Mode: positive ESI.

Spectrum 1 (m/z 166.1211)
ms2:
  - [133.090, 763]
  - [132.078, 434]
  - [130.063, 330]
  - [117.070, 999, "C9H9+ loss of CH7NO"]
  - [115.056, 358]
  - [104.020, 236]
Result: Ion formula C10H16NO+; adduct and structure open. Likely class: Benzene and substituted derivatives. Confidence 0.99. Retention time: 1.6 min.

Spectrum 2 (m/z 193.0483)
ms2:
  - [193.050, 892, "C10H9O4+ precursor"]
  - [151.040, 97, "C8H7O3+ loss of C2H2O"]
  - [150.032, 361]
  - [149.059, 99, "C9H9O2+ loss of CO2"]
  - [147.045, 137, "C9H7O2+ loss of CH2O2"]
  - [138.064, 271]
  - [137.060, 999, "C8H9O2+ loss of C2O2"]
  - [131.051, 215]
  - [125.061, 93]
  - [123.045, 181, "C7H7O2+ loss of C3H2O2"]
  - [119.051, 439, "C8H7O+ loss of C2H2O3"]
  - [118.841, 88]
  - [118.044, 157]
  - [115.055, 90, "C9H7+ loss of CH2O4"]
  - [111.039, 111]
  - [109.065, 262, "C7H9O+ loss of C3O3"]
  - [108.045, 102]
  - [107.048, 88, "C7H7O+ loss of C3H2O3"]
  - [106.038, 120]
  - [104.062, 93]
  - [103.054, 495, "C8H7+ loss of C2H2O4"]
  - [102.044, 106]
  - [99.013, 97]
  - [94.045, 215]
  - [92.058, 97]
  - [91.067, 136]
  - [91.052, 208]
  - [89.042, 102]
Result: Ion formula C10H9O4+; adduct and structure open. Likely class: Coumarins and derivatives. Confidence 0.99. Retention time: 3.5 min.
Structure candidates for C10H8O4 [M+H]+, most likely first: 4-Methylesculetin, Cc1cc(=O)oc2cc(O)c(O)cc12: 10%; 5,7-dihydroxy-4-methylcoumarin, Cc1cc(=O)oc2cc(O)cc(O)c12: 7%; something else: 83%

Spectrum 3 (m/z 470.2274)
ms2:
  - [470.228, 345, "C25H33ClN5O2+ precursor"]
  - [439.094, 94]
  - [336.879, 83]
  - [333.072, 83]
  - [329.027, 99]
  - [275.167, 88]
  - [274.154, 999]
  - [268.145, 86]
  - [250.239, 123]
  - [247.129, 237, "C10H20ClN4O+"]
  - [246.119, 165]
  - [244.112, 94]
  - [239.072, 110]
  - [238.131, 123]
  - [224.087, 83]
  - [209.083, 121]
  - [192.909, 86]
  - [186.188, 99]
  - [181.118, 119]
  - [180.112, 261, "C9H14N3O+"]
  - [177.211, 119]
  - [158.031, 88]
  - [153.092, 101]
  - [138.105, 88]
  - [124.867, 83]
  - [109.076, 94, "C6H9N2+"]
  - [97.080, 88]
  - [86.024, 81, "C3H4NO2+"]
Result: nefazodone, CCc1nn(CCCN2CCN(c3cccc(Cl)c3)CC2)c(=O)n1CCOc1ccccc1; C25H32ClN5O2, [M+H]+. No standard was run. Likely class: Diazinanes. Confidence 1.00. Retention time: 3.9 min.
Structure candidates for C25H32ClN5O2 [M+H]+, most likely first: nefazodone, CCc1nn(CCCN2CCN(c3cccc(Cl)c3)CC2)c(=O)n1CCOc1ccccc1: 100%; something else: 0%

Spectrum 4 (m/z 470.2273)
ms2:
  - [470.229, 192, "C25H33ClN5O2+ precursor"]
  - [388.181, 60, "C21H27ClN3O2+ loss of C4H6N2"]
  - [317.199, 58]
  - [309.193, 55, "C20H25N2O+"]
  - [307.945, 54]
  - [275.157, 177]
  - [274.153, 999]
  - [251.064, 54, "C17H12Cl+"]
  - [247.126, 123]
  - [247.056, 54]
  - [246.123, 764]
  - [231.098, 55, "C9H16ClN4O+"]
  - [216.103, 59]
  - [209.083, 69]
  - [193.783, 64]
  - [181.119, 101, "C6H18ClN4+"]
  - [180.113, 190]
  - [154.096, 164, "C7H12N3O+"]
  - [153.089, 68]
  - [141.977, 55]
  - [140.084, 85]
  - [126.061, 61]
  - [121.065, 54, "C8H9O+ from *CCOc1ccccc1"]
  - [117.996, 52]
  - [102.095, 56]
  - [80.936, 56]
  - [53.006, 54]
  - [49.939, 72]
Result: nefazodone, CCc1nn(CCCN2CCN(c3cccc(Cl)c3)CC2)c(=O)n1CCOc1ccccc1; C25H32ClN5O2, [M+H]+. No standard was run. Likely class: Diazinanes. Confidence 0.95. Retention time: 3.9 min.
Structure candidates for C25H32ClN5O2 [M+H]+, most likely first: nefazodone, CCc1nn(CCCN2CCN(c3cccc(Cl)c3)CC2)c(=O)n1CCOc1ccccc1: 95%; something else: 5%

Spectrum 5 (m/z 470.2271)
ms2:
  - [470.229, 187, "C25H33ClN5O2+ precursor"]
  - [443.668, 26]
  - [276.156, 30]
  - [275.157, 129]
  - [275.066, 19]
  - [274.155, 999]
  - [273.286, 24]
  - [253.748, 25]
  - [247.122, 35]
  - [246.123, 314]
  - [211.076, 21]
  - [181.120, 70]
  - [180.110, 112]
  - [170.018, 22]
  - [155.100, 21]
  - [154.097, 101, "C7H12N3O+"]
  - [153.091, 58]
  - [152.081, 37]
  - [141.080, 34]
  - [140.083, 83]
  - [138.105, 24]
  - [131.031, 24]
  - [126.070, 22]
  - [122.982, 24]
  - [112.115, 21]
  - [97.038, 19]
  - [92.907, 21]
  - [89.125, 20]
Result: nefazodone, CCc1nn(CCCN2CCN(c3cccc(Cl)c3)CC2)c(=O)n1CCOc1ccccc1; C25H32ClN5O2, [M+H]+. No standard was run. Likely class: Diazinanes. Confidence 0.98. Retention time: 4.0 min.
Structure candidates for C25H32ClN5O2 [M+H]+, most likely first: nefazodone, CCc1nn(CCCN2CCN(c3cccc(Cl)c3)CC2)c(=O)n1CCOc1ccccc1: 98%; something else: 2%

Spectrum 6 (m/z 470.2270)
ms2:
  - [470.228, 178, "C25H33ClN5O2+ precursor"]
  - [276.160, 51]
  - [275.159, 272]
  - [274.155, 999]
  - [247.126, 117]
  - [246.123, 513]
  - [237.118, 35]
  - [236.828, 22]
  - [221.085, 22]
  - [215.232, 22]
  - [209.086, 32]
  - [202.193, 22]
  - [182.125, 27]
  - [181.119, 100]
  - [180.113, 377]
  - [154.098, 200, "C7H12N3O+"]
  - [154.043, 30]
  - [153.091, 88]
  - [148.036, 23]
  - [140.081, 161, "C6H10N3O+"]
  - [138.098, 33]
  - [138.064, 30]
  - [127.072, 34]
  - [126.067, 115]
  - [121.065, 34]
  - [112.109, 20]
  - [109.930, 21]
  - [53.903, 20]
Result: nefazodone, CCc1nn(CCCN2CCN(c3cccc(Cl)c3)CC2)c(=O)n1CCOc1ccccc1; C25H32ClN5O2, [M+H]+. No standard was run. Likely class: Diazinanes. Confidence 0.99. Retention time: 4.0 min.
Structure candidates for C25H32ClN5O2 [M+H]+, most likely first: nefazodone, CCc1nn(CCCN2CCN(c3cccc(Cl)c3)CC2)c(=O)n1CCOc1ccccc1: 99%; something else: 1%

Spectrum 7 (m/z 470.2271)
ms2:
  - [470.230, 124, "C25H33ClN5O2+ precursor"]
  - [276.164, 33]
  - [275.156, 278]
  - [274.155, 999]
  - [247.126, 103]
  - [246.122, 499]
  - [237.116, 37]
  - [211.082, 41]
  - [209.084, 43]
  - [194.061, 45, "C13H8NO+"]
  - [183.112, 17]
  - [182.122, 21]
  - [181.118, 82]
  - [180.113, 310]
  - [168.035, 18]
  - [166.041, 23]
  - [154.096, 192, "C7H12N3O+"]
  - [154.041, 16]
  - [153.090, 86]
  - [152.082, 47]
  - [147.190, 18]
  - [147.117, 19]
  - [141.091, 29]
  - [140.083, 114]
  - [139.083, 28]
  - [138.068, 28]
  - [126.066, 107, "C5H8N3O+"]
  - [121.063, 55]
Result: nefazodone, CCc1nn(CCCN2CCN(c3cccc(Cl)c3)CC2)c(=O)n1CCOc1ccccc1; C25H32ClN5O2, [M+H]+. No standard was run. Likely class: Diazinanes. Confidence 0.99. Retention time: 4.0 min.
Structure candidates for C25H32ClN5O2 [M+H]+, most likely first: nefazodone, CCc1nn(CCCN2CCN(c3cccc(Cl)c3)CC2)c(=O)n1CCOc1ccccc1: 99%; something else: 1%

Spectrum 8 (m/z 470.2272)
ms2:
  - [470.231, 102, "C25H33ClN5O2+ precursor"]
  - [276.157, 14]
  - [275.158, 170]
  - [274.154, 999]
  - [247.125, 54]
  - [246.124, 410]
  - [237.116, 11]
  - [211.079, 23]
  - [210.083, 12]
  - [209.084, 20]
  - [194.059, 10]
  - [182.125, 23]
  - [181.118, 108]
  - [180.112, 224]
  - [166.040, 15]
  - [155.099, 19]
  - [154.097, 234, "C7H12N3O+"]
  - [153.089, 58]
  - [152.080, 18]
  - [141.083, 23]
  - [140.082, 108, "C6H10N3O+"]
  - [138.104, 12]
  - [126.066, 65, "C5H8N3O+"]
  - [121.065, 45, "C8H9O+ from *CCOc1ccccc1"]
  - [91.054, 10]
Result: nefazodone, CCc1nn(CCCN2CCN(c3cccc(Cl)c3)CC2)c(=O)n1CCOc1ccccc1; C25H32ClN5O2, [M+H]+. No standard was run. Likely class: Diazinanes. Confidence 1.00. Retention time: 4.1 min.
Structure candidates for C25H32ClN5O2 [M+H]+, most likely first: nefazodone, CCc1nn(CCCN2CCN(c3cccc(Cl)c3)CC2)c(=O)n1CCOc1ccccc1: 100%; something else: 0%

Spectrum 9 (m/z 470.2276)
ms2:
  - [470.231, 160]
  - [275.158, 140]
  - [274.154, 999]
  - [247.124, 63]
  - [246.123, 411]
  - [237.111, 19]
  - [196.057, 12]
  - [181.118, 70]
  - [180.112, 200, "C9H14N3O+"]
  - [154.097, 179, "C7H12N3O+"]
  - [153.089, 72]
  - [152.081, 21]
  - [140.082, 88, "C6H10N3O+"]
  - [138.101, 34]
  - [126.066, 37]
  - [121.064, 35]
Result: nefazodone, CCc1nn(CCCN2CCN(c3cccc(Cl)c3)CC2)c(=O)n1CCOc1ccccc1; C25H32ClN5O2, [M+H]+. No standard was run. Likely class: Diazinanes. Confidence 1.00. Retention time: 4.2 min.
Structure candidates for C25H32ClN5O2 [M+H]+, most likely first: nefazodone, CCc1nn(CCCN2CCN(c3cccc(Cl)c3)CC2)c(=O)n1CCOc1ccccc1: 100%; something else: 0%

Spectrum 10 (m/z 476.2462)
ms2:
  - [476.247, 594, "C29H32F2N3O+ precursor"]
  - [474.231, 51]
  - [372.196, 83]
  - [371.190, 555]
  - [369.178, 93]
  - [343.167, 79]
  - [342.166, 176]
  - [326.169, 74]
  - [317.305, 45]
  - [300.159, 98]
  - [275.155, 73]
  - [274.138, 131, "C17H18F2N+"]
  - [248.127, 47, "C15H16F2N+"]
  - [246.125, 122]
  - [225.116, 43]
  - [203.066, 70, "C13H9F2+ from *C(c1ccc(F)cc1)c1ccc(F)cc1"]
  - [175.050, 57]
  - [171.096, 45, "C10H13F2+"]
  - [162.075, 45]
  - [149.076, 168]
  - [147.061, 279]
  - [134.058, 51, "C8H8NO+"]
  - [110.061, 78, "C6H8NO+"]
  - [109.045, 181]
  - [107.072, 62]
  - [106.065, 154]
  - [99.064, 89]
  - [98.060, 999, "C5H8NO+"]
Result: Fluspirilen, O=C1NCN(c2ccccc2)C12CCN(CCCC(c1ccc(F)cc1)c1ccc(F)cc1)CC2; C29H31F2N3O, [M+H]+. No standard was run. Confidence 1.00. Retention time: 4.4 min.
Structure candidates for C29H31F2N3O [M+H]+, most likely first: Fluspirilen, O=C1NCN(c2ccccc2)C12CCN(CCCC(c1ccc(F)cc1)c1ccc(F)cc1)CC2: 100%; something else: 0%

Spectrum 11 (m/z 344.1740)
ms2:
  - [218.063, 118]
  - [217.060, 342]
  - [216.062, 114]
  - [216.024, 65]
  - [215.060, 999, "C14H12Cl+"]
  - [214.989, 58]
  - [195.046, 54]
  - [183.061, 53]
  - [181.095, 88]
  - [180.091, 670]
  - [179.085, 383, "C14H11+"]
  - [178.079, 203]
  - [166.075, 101]
  - [165.071, 317, "C13H9+"]
  - [142.048, 51]
  - [141.084, 53]
  - [139.013, 71]
  - [138.016, 51]
  - [137.015, 286, "C8H6Cl+"]
  - [135.106, 69]
  - [131.127, 58]
  - [130.124, 74, "C7H16NO+"]
  - [124.003, 51]
  - [116.896, 65]
  - [112.879, 54]
  - [103.054, 232, "C8H7+"]
  - [102.092, 62, "C5H12NO+"]
  - [102.048, 75]
Result: Ion formula C21H27ClNO+; adduct and structure open. Likely class: Benzene and substituted derivatives. Confidence 1.00. Retention time: 4.6 min.

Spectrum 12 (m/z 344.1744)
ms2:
  - [218.065, 41]
  - [217.058, 393]
  - [216.067, 160]
  - [215.061, 999, "C14H12Cl+"]
  - [210.062, 29]
  - [207.095, 43, "C13H16Cl+"]
  - [203.102, 33]
  - [181.100, 45, "C14H13+"]
  - [180.093, 708]
  - [179.083, 329, "C14H11+"]
  - [178.079, 94]
  - [177.147, 28]
  - [166.072, 53]
  - [165.070, 286, "C13H9+"]
  - [157.813, 30]
  - [139.012, 79]
  - [138.018, 48]
  - [137.015, 460, "C8H6Cl+"]
  - [130.917, 28]
  - [130.122, 127, "C7H16NO+"]
  - [121.931, 29]
  - [103.055, 198, "C8H7+"]
  - [102.047, 66]
  - [101.023, 37]
  - [92.972, 29]
  - [75.989, 28]
  - [67.898, 32]
  - [57.972, 29]
Result: Clemastine, CN1CCCC1CCOC(C)(c1ccccc1)c1ccc(Cl)cc1 or a close isomer (C21H26ClNO, [M+H]+). Likely class: Benzene and substituted derivatives. Confidence 0.98. Retention time: 4.6 min.
Structure candidates for C21H26ClNO [M+H]+, most likely first: Clemastine, CN1CCCC1CCOC(C)(c1ccccc1)c1ccc(Cl)cc1: 29%; something else: 71%

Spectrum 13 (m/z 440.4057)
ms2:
  - [440.403, 99]
  - [410.036, 48]
  - [341.320, 123]
  - [340.318, 622, "C21H42NO2+"]
  - [333.082, 42]
  - [317.280, 36]
  - [303.115, 55]
  - [300.287, 132, "C18H38NO2+"]
  - [296.015, 40]
  - [288.878, 37]
  - [285.269, 48]
  - [284.305, 36]
  - [284.265, 174]
  - [283.261, 999, "C18H35O2+"]
  - [282.821, 36]
  - [269.152, 37]
  - [262.100, 36]
  - [261.952, 36]
  - [245.011, 36]
  - [236.849, 38]
  - [230.913, 37]
  - [216.993, 48]
  - [166.026, 36]
  - [159.107, 40]
  - [123.116, 92, "C9H15+"]
  - [110.929, 41]
  - [102.092, 270, "C5H12NO+"]
  - [95.085, 94, "C7H11+"]
Result: C27H54NO3+; most likely C27H53NO3 as [M+H]+. No structure assigned. Likely class: Fatty Acyls. Confidence 0.91. Retention time: 6.0 min.
Structure candidates for C27H53NO3 [M+H]+, most likely first: CCCCCCCCCCCCCCCC(=O)OCCN1C(C)(C)CC(O)CC1(C)C (in silico): 21%; something else: 79%

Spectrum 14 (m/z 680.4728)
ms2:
  - [677.453, 41]
  - [664.442, 104, "C41H63NO4P+ loss of CH4"]
  - [663.444, 101, "C42H64O4P+ loss of NH3"]
  - [609.394, 53]
  - [608.394, 213]
  - [607.384, 331, "C38H56O4P+ loss of C4H11N"]
  - [552.331, 340]
  - [551.324, 525, "C34H48O4P+"]
  - [541.666, 40]
  - [516.850, 43]
  - [516.809, 46]
  - [501.758, 44]
  - [497.271, 50]
  - [496.265, 373]
  - [495.315, 59]
  - [495.263, 999, "C30H40O4P+"]
  - [441.209, 84]
  - [440.203, 266]
  - [439.202, 417, "C26H32O4P+"]
  - [388.161, 47]
  - [384.137, 136, "C21H23NO4P+"]
  - [383.137, 453, "C22H24O4P+"]
  - [363.166, 52]
  - [327.075, 93, "C18H16O4P+"]
  - [308.119, 53]
  - [147.114, 58]
  - [142.820, 42]
  - [114.957, 41, "C3O3P+"]
Result: Ion formula C42H67NO4P+; adduct and structure open. Likely class: Organic phosphoric acids and derivatives. Confidence 0.94. Retention time: 7.7 min.

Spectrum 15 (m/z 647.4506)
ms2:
  - [647.457, 999, "C42H64O3P+ precursor"]
  - [592.399, 40]
  - [591.392, 89, "C38H56O3P+ loss of C4H8"]
  - [535.336, 32, "C34H48O3P+"]
  - [479.271, 50, "C30H40O3P+"]
  - [442.294, 82]
  - [441.289, 262]
  - [423.207, 30, "C26H32O3P+"]
  - [403.235, 34, "C24H36O3P+"]
  - [402.240, 31]
  - [385.227, 79]
  - [367.132, 32]
  - [349.181, 35]
  - [348.175, 87]
  - [347.178, 287]
  - [345.152, 34]
  - [329.159, 52]
  - [292.121, 42]
  - [291.113, 458]
  - [240.961, 38]
  - [236.055, 30]
  - [235.052, 211]
  - [189.165, 54, "C14H21+"]
  - [161.132, 32, "C12H17+"]
  - [159.019, 55, "C6H8O3P+"]
  - [148.118, 78]
  - [147.117, 267, "C11H15+"]
  - [133.105, 40]
Result: C42H64O3P+; most likely C42H63O3P as [M+H]+. No structure assigned. Likely class: Benzene and substituted derivatives. Confidence 0.93. Retention time: 9.1 min.
Structure candidates for C42H63O3P [M+H]+, most likely first: Irgafos 168, CC(C)(C)c1ccc(OP(Oc2ccc(C(C)(C)C)cc2C(C)(C)C)Oc2ccc(C(C)(C)C)cc2C(C)(C)C)c(C(C)(C)C)c1: 27%; tris(3,5-ditert-butylphenyl) phosphite, CC(C)(C)c1cc(OP(Oc2cc(C(C)(C)C)cc(C(C)(C)C)c2)Oc2cc(C(C)(C)C)cc(C(C)(C)C)c2)cc(C(C)(C)C)c1: 6%; something else: 67%

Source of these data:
Mass spectrometer: maXis
Preparation in this study: Stock compounds (10 mM DMSO) pooled per row into methanol, diluted to 10 µM; Kinetex C18 column, 7 min water-acetonitrile gradient with 0.1% formic acid; Bruker maXis qTOF, positive ESI, data-dependent MS/MS.
Study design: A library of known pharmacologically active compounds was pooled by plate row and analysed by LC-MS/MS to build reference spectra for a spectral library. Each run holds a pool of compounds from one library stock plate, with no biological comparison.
Run type: standard
Dose: 10 µM
Extract: methanol
Title: NIH Pharmacologically Active Library
Repository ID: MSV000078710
